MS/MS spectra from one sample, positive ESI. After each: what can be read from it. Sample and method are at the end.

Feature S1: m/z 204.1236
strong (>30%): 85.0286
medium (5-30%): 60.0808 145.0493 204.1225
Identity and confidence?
The ion is C9H18NO4+. Class: Carboxylic acids and derivatives. Elutes at 1.8 min.
Peak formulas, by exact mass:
  60.0808 C3H10N+
  85.0286 C4H5O2+
  145.0493 C6H9O4+ loss of C3H9N
  204.1225 C9H18NO4+ precursor

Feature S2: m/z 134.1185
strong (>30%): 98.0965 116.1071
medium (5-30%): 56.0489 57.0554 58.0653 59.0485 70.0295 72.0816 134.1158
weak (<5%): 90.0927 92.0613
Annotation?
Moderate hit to Diisopropanolamine, CC(O)CNCC(C)O; C6H15NO2 as [M+H]+. The formula is firmer than the structure. Elutes at 1.5 min.
Peak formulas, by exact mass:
  56.0489 C3H6N+ loss of C3H10O2
  58.0653 C3H8N+ loss of C3H8O2
  59.0485 C3H7O+ loss of C3H9NO
  98.0965 C6H12N+ loss of 2 H2O
  116.1071 C6H14NO+ loss of H2O

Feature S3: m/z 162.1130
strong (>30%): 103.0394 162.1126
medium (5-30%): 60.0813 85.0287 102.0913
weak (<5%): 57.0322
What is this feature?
The ion is C7H16NO3+. Elutes at 1.3 min.
Peak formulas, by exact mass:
  60.0813 C3H10N+
  85.0287 C4H5O2+ loss of C3H11NO
  102.0913 C5H12NO+ loss of C2H4O2
  103.0394 C4H7O3+ loss of C3H9N
  162.1126 C7H16NO3+ precursor

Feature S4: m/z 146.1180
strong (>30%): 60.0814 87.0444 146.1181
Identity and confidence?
The ion is C7H16NO2+. Elutes at 1.4 min.
Ranked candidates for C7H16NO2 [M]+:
  Deoxycarnitine, C[N+](C)(C)CCCC(=O)O 41%
  Acetylcholine, CC(=O)OCC[N+](C)(C)C 32%
  none of these 27%
Peak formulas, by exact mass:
  60.0814 C3H10N+ loss of C4H6O2
  87.0444 C4H7O2+ loss of C3H9N
  146.1181 C7H16NO2+ precursor

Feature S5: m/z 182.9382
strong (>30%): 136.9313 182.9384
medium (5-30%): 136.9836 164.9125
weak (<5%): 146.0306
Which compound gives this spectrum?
The ion is C5H2ClNaO2P+. Elutes at 1.8 min.

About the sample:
Organism or sample type: Mus musculus
Instrument: 6545 Q-TOF LC/MS
Preparation in this study: BALF extracted with chloroform-methanol-water (1:3:1); LC-MS/MS on Agilent 6545 Q-TOF, Poroshell 120 SB-C18 column (2.1 x 100 mm, 2.7 um), positive electrospray.
Study design: Bronchoalveolar lavage fluid from mice with or without induced acute respiratory distress syndrome was analysed by untargeted metabolomics. ARDS mice were treated with engineered extracellular vesicles carrying IL-10 or IL-4, and compared with sham-treated and LPS-only mice and with healthy controls.
Sample: health: ARDS (acute respiratory distress syndrome); material: bronchoalveolar lavage fluid; treatment: sham; latitude and longitude as deposited: 40.00 N, 83.02 W; extract: chloroform-methanol-water (1:3:1)
Project: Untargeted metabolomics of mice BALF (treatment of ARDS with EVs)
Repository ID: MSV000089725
